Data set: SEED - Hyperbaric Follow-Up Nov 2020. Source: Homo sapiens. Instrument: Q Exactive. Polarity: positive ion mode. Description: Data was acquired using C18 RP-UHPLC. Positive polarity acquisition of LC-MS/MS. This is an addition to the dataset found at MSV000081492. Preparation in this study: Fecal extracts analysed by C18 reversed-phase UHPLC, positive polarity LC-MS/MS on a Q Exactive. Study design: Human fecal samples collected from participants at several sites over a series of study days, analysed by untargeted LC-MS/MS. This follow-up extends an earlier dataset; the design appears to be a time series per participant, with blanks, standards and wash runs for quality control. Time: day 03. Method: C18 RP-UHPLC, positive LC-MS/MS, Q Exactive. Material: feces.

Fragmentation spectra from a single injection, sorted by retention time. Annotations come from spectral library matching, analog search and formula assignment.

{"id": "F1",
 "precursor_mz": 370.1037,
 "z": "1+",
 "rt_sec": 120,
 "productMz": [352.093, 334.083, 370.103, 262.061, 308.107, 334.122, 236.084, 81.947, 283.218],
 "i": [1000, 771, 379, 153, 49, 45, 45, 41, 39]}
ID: Ion C18H16N3O6+, likely [M+H]+ of C18H15N3O6; structure open.
Assigned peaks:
262.061 C15H8N3O2+
334.083 C18H12N3O4+ loss of 2 H2O
352.093 C18H14N3O5+ loss of H2O
370.103 C18H16N3O6+ precursor

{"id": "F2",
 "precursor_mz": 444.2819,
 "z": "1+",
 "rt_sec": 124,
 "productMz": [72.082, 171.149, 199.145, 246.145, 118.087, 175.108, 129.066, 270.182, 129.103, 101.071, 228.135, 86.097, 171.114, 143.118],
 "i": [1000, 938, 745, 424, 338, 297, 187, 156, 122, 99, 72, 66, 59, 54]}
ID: Ion C20H38N5O6+, likely [M+H]+ of C20H37N5O6; structure open. Likely class: Polypeptides.
Assigned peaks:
72.082 C4H10N+
86.097 C5H12N+
101.071 C4H9N2O+
118.087 C5H12NO2+
129.066 C5H9N2O2+
129.103 C6H13N2O+
143.118 C7H15N2O+
171.114 C8H15N2O2+
171.149 C9H19N2O+
175.108 C7H15N2O3+
199.145 C10H19N2O2+
228.135 C10H18N3O3+
246.145 C10H20N3O4+
270.182 C13H24N3O3+
Structure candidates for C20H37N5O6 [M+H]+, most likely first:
CC(NC(=O)C(NC(=O)C(N)C(C)C)C(C)C)C(=O)NCC(=O)NC(C(=O)O)C(C)C (in silico) (21%)
other (79%)

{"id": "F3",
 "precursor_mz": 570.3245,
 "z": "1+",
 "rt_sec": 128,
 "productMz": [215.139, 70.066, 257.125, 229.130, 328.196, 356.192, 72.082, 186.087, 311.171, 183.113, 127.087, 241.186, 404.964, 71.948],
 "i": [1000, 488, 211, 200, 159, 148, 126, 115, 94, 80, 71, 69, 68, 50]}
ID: Ion C25H44N7O8+, likely [M+H]+ of C25H43N7O8; structure open. Likely class: Polypeptides.
Assigned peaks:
70.066 C4H8N+
72.082 C4H10N+
127.087 C6H11N2O+
183.113 C9H15N2O2+
186.087 C7H12N3O3+
215.139 C10H19N2O3+
229.130 C9H17N4O3+
257.125 C10H17N4O4+
Structure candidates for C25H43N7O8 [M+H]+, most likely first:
CC(N)C(=O)NCC(=O)NCC(=O)NC(C)C(=O)NC(C(=O)N1CCCC1C(=O)NC(C(=O)O)C(C)C)C(C)C (in silico) (7%)
CC(NC(=O)CN)C(=O)NCC(=O)NC(C)C(=O)NC(C(=O)N1CCCC1C(=O)NC(C(=O)O)C(C)C)C(C)C (in silico) (3%)
other (90%)

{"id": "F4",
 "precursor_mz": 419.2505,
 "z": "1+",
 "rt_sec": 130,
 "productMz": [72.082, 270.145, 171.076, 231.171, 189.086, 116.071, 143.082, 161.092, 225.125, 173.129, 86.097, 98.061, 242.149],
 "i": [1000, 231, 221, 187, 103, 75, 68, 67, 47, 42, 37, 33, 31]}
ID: Ion C18H35N4O7+, likely [M+H]+ of C18H34N4O7; structure open. Likely class: Carboxylic acids and derivatives.
Assigned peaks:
72.082 C4H10N+
116.071 C5H10NO2+
143.082 C6H11N2O2+
161.092 C6H13N2O3+
171.076 C7H11N2O3+
173.129 C8H17N2O2+
189.086 C7H13N2O4+
225.125 C11H17N2O3+
231.171 C11H23N2O3+
270.145 C12H20N3O4+
Structure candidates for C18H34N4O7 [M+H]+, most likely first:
CC(C)CC(NC(=O)C(NC(=O)C(NC(=O)C(N)CO)C(C)O)C(C)C)C(=O)O (22%)
CCC(C)C(NC(=O)C(NC(=O)C(NC(=O)C(N)CO)C(C)O)C(C)C)C(=O)O (in silico) (3%)
other (75%)

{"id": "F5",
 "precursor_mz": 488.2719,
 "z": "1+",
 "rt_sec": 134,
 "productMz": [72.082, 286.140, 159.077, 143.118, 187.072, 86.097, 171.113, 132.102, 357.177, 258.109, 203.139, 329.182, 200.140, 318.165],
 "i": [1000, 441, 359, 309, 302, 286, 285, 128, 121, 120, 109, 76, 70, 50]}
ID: Ion C21H38N5O8+, likely [M+H]+ of C21H37N5O8; structure open. Likely class: Carboxylic acids and derivatives.
Assigned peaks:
72.082 C4H10N+
86.097 C5H12N+
132.102 C6H14NO2+
143.118 C7H15N2O+
159.077 C6H11N2O3+
171.113 C8H15N2O2+
187.072 C7H11N2O4+
200.140 C9H18N3O2+
203.139 C9H19N2O3+
258.109 C10H16N3O5+
286.140 C12H20N3O5+
329.182 C14H25N4O5+
357.177 C15H25N4O6+
Structure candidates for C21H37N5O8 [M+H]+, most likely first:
CC(C)CC(NC(=O)C(C)NC(=O)C(CC(=O)O)NC(=O)C(C)NC(=O)C(N)C(C)C)C(=O)O (in silico) (10%)
other (90%)

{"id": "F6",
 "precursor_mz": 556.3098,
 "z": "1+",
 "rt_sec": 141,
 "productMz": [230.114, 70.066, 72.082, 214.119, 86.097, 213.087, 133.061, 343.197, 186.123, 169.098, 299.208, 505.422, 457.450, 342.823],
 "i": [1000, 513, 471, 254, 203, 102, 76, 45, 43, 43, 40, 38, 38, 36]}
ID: Ion C24H42N7O8+, likely [M+H]+ of C24H41N7O8; structure open. Likely class: Polypeptides.
Assigned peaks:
70.066 C4H8N+
72.082 C4H10N+
86.097 C5H12N+
133.061 C4H9N2O3+
169.098 C8H13N2O2+
213.087 C9H13N2O4+
214.119 C9H16N3O3+
230.114 C9H16N3O4+
343.197 C15H27N4O5+

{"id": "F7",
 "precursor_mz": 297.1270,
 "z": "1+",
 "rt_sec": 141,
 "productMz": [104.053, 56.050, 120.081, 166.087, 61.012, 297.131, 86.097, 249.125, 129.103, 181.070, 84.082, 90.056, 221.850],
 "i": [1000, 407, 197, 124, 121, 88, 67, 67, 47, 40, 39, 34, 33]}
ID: Neutral formula C14H20N2O3S ([M+H]+); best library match H-Met-Phe-OH, SMILES CSCCC(N)C(=O)NC(Cc1ccccc1)C(=O)O. Compound class: Organic acids and derivatives / Carboxylic acids and derivatives.
Assigned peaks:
56.050 C3H6N+
61.012 C2H5S+
84.082 C5H10N+
86.097 C5H12N+
104.053 C4H10NS+ (*C(N)CCSC)
120.081 C8H10N+ phenylalanine immonium
166.087 C9H12NO2+ (*NC(Cc1ccccc1)C(=O)O)

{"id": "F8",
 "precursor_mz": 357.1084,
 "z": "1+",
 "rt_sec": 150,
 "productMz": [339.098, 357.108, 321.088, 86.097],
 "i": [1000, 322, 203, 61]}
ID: Ion C18H17N2O6+, likely [M+H]+ of C18H16N2O6; structure open.
Assigned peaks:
321.088 C18H13N2O4+ loss of 2 H2O
339.098 C18H15N2O5+ loss of H2O
357.108 C18H17N2O6+ precursor

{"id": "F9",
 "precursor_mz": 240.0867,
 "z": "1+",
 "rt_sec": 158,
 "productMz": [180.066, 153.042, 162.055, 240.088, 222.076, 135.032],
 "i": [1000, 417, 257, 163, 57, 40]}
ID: Ion C11H14NO5+, likely [M+H]+ of C11H13NO5; structure open. Likely class: Carboxylic acids and derivatives.
Assigned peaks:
153.042 C7H7NO3+•
162.055 C9H8NO2+ loss of C2H6O3
180.066 C9H10NO3+ loss of C2H4O2
222.076 C11H12NO4+ loss of H2O
240.088 C11H14NO5+ precursor
Structure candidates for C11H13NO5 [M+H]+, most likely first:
COC(=O)C(C)Nc1cc(C(=O)O)ccc1O (in silico) (20%)
other (80%)

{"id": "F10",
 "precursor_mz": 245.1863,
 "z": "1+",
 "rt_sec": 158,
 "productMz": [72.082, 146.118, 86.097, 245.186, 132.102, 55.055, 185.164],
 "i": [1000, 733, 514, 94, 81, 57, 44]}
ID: Ion C12H25N2O3+, likely [M+H]+ of C12H24N2O3; structure open. Likely class: Carboxylic acids and derivatives.
Assigned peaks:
55.055 C4H7+
72.082 C4H10N+
86.097 C5H12N+
132.102 C6H14NO2+
146.118 C7H16NO2+ loss of C5H9NO
185.164 C10H21N2O+ loss of C2H4O2
245.186 C12H25N2O3+ precursor

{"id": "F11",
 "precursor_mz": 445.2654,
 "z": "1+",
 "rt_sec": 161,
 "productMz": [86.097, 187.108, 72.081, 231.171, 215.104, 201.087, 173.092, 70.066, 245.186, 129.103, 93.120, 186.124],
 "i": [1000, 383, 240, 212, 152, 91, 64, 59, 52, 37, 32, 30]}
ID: Ion C20H37N4O7+, likely [M+H]+ of C20H36N4O7; structure open.
Assigned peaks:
70.066 C4H8N+
72.081 C4H10N+
86.097 C5H12N+
173.092 C7H13N2O3+
187.108 C8H15N2O3+
201.087 C8H13N2O4+
231.171 C11H23N2O3+
245.186 C12H25N2O3+

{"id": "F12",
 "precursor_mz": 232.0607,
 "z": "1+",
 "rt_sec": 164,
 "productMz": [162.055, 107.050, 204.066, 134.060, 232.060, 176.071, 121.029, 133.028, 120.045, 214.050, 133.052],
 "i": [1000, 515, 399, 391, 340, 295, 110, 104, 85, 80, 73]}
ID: Composition C12H10NO4+; not identified further.
Assigned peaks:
107.050 C7H7O+
120.045 C7H6NO+
121.029 C7H5O2+
133.028 C8H5O2+ loss of C4H5NO2
134.060 C8H8NO+ loss of C4H2O3
162.055 C9H8NO2+ loss of C3H2O2
176.071 C10H10NO2+ loss of C2O2
204.066 C11H10NO3+ loss of CO
214.050 C12H8NO3+ loss of H2O
232.060 C12H10NO4+ precursor

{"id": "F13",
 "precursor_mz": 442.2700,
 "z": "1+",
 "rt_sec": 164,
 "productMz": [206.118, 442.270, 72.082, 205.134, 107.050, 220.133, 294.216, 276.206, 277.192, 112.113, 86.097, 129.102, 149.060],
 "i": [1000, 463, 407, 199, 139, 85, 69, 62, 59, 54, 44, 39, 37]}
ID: Ion C25H36N3O4+, likely [M+H]+ of C25H35N3O4; structure open. Likely class: Phenols.
Assigned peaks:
72.082 C4H10N+
86.097 C5H12N+
107.050 C7H7O+
112.113 C7H14N+
205.134 C12H17N2O+
206.118 C12H16NO2+
220.133 C13H18NO2+
277.192 C16H25N2O2+
442.270 C25H36N3O4+ precursor
Structure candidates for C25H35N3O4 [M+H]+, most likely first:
NCCCCN(CCCNC(=O)CCc1ccc(O)cc1)C(=O)CCc1ccc(O)cc1 (in silico) (17%)
O=C(CCc1ccc(O)cc1)NCCCCNCCCNC(=O)CCc1ccc(O)cc1 (in silico) (3%)
other (80%)

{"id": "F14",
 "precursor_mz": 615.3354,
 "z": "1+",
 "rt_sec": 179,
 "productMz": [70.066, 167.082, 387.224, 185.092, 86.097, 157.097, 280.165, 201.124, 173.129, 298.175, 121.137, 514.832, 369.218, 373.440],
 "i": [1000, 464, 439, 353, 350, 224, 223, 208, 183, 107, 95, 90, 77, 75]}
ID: Ion C27H47N6O10+, likely [M+H]+ of C27H46N6O10; structure open. Likely class: Polypeptides.
Assigned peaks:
70.066 C4H8N+
86.097 C5H12N+
157.097 C7H13N2O2+
167.082 C8H11N2O2+
173.129 C8H17N2O2+
185.092 C8H13N2O3+
201.124 C9H17N2O3+
280.165 C12H20N6O2+•
298.175 C12H22N6O3+•

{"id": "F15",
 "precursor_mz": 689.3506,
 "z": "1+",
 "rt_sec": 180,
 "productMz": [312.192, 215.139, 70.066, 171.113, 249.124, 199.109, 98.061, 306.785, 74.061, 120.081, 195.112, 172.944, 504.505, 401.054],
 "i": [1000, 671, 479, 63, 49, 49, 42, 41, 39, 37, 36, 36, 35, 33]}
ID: Ion C33H49N6O10+, likely [M+H]+ of C33H48N6O10; structure open. Likely class: Polypeptides.
Assigned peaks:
70.066 C4H8N+
98.061 C5H8NO+
171.113 C8H15N2O2+
199.109 C9H15N2O3+
215.139 C10H19N2O3+
249.124 C13H17N2O3+
312.192 C15H26N3O4+
Structure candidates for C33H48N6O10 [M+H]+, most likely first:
CC(C)C(NC(=O)C1CCCN1C(=O)C1CCCN1C(=O)C(NC(=O)C(Cc1ccccc1)NC(=O)C(N)CCC(=O)O)C(C)O)C(=O)O (in silico) (21%)
other (79%)

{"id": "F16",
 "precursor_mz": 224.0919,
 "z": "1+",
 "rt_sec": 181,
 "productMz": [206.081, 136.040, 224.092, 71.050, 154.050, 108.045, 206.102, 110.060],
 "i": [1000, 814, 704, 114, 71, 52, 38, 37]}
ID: Ion C11H14NO4+, likely [M+H]+ of C11H13NO4; structure open. Likely class: Benzene and substituted derivatives.
Assigned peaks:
71.050 C4H7O+
108.045 C6H6NO+
136.040 C7H6NO2+ loss of C4H8O2
154.050 C7H8NO3+ loss of C4H6O
206.081 C11H12NO3+ loss of H2O
224.092 C11H14NO4+ precursor
Structure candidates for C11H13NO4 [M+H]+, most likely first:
5-(butanoylamino)-2-hydroxybenzoic acid, CCCC(=O)Nc1ccc(O)c(C(=O)O)c1 (47%)
2-hydroxy-5-(2-methylpropanoylamino)benzoic acid, CC(C)C(=O)Nc1ccc(O)c(C(=O)O)c1 (7%)
other (46%)

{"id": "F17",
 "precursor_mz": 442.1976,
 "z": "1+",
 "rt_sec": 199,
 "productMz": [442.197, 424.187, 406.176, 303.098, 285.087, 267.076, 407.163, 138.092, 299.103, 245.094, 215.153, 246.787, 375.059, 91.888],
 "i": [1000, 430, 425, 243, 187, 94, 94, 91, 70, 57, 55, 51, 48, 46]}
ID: Ion C23H28N3O6+, likely [M+H]+ of C23H27N3O6; structure open.
Assigned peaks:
138.092 C8H12NO+
245.094 C13H13N2O3+
267.076 C15H11N2O3+
285.087 C15H13N2O4+
299.103 C16H15N2O4+
303.098 C15H15N2O5+
406.176 C23H24N3O4+ loss of 2 H2O
424.187 C23H26N3O5+ loss of H2O
442.197 C23H28N3O6+ precursor

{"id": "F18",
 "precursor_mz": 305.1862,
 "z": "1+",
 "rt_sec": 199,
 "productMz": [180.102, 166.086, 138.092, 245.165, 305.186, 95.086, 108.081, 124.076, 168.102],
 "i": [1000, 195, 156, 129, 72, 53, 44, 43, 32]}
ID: Composition C17H25N2O3+; not identified further.
Assigned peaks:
95.086 C7H11+
108.081 C7H10N+
124.076 C7H10NO+
138.092 C8H12NO+
166.086 C9H12NO2+
180.102 C10H14NO2+
245.165 C15H21N2O+ loss of C2H4O2
305.186 C17H25N2O3+ precursor

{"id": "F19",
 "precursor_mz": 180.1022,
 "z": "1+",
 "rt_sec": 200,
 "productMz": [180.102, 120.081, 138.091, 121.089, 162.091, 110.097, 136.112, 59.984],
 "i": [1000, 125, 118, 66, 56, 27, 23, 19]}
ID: Composition C10H14NO2+; not identified further.
Assigned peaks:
110.097 C7H12N+ loss of C3H2O2
120.081 C8H10N+ loss of C2H4O2
121.089 C8H11N+•
136.112 C9H14N+ loss of CO2
138.091 C8H12NO+ loss of C2H2O
180.102 C10H14NO2+ precursor

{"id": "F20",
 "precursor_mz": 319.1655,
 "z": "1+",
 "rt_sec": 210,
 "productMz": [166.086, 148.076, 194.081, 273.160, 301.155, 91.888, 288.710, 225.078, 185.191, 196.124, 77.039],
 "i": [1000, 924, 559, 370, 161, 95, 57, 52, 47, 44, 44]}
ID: Ion C17H23N2O4+, likely [M+H]+ of C17H22N2O4; structure open.
Assigned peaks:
77.039 C6H5+
148.076 C9H10NO+
166.086 C9H12NO2+
194.081 C10H12NO3+
273.160 C16H21N2O2+ loss of CH2O2
301.155 C17H21N2O3+ loss of H2O
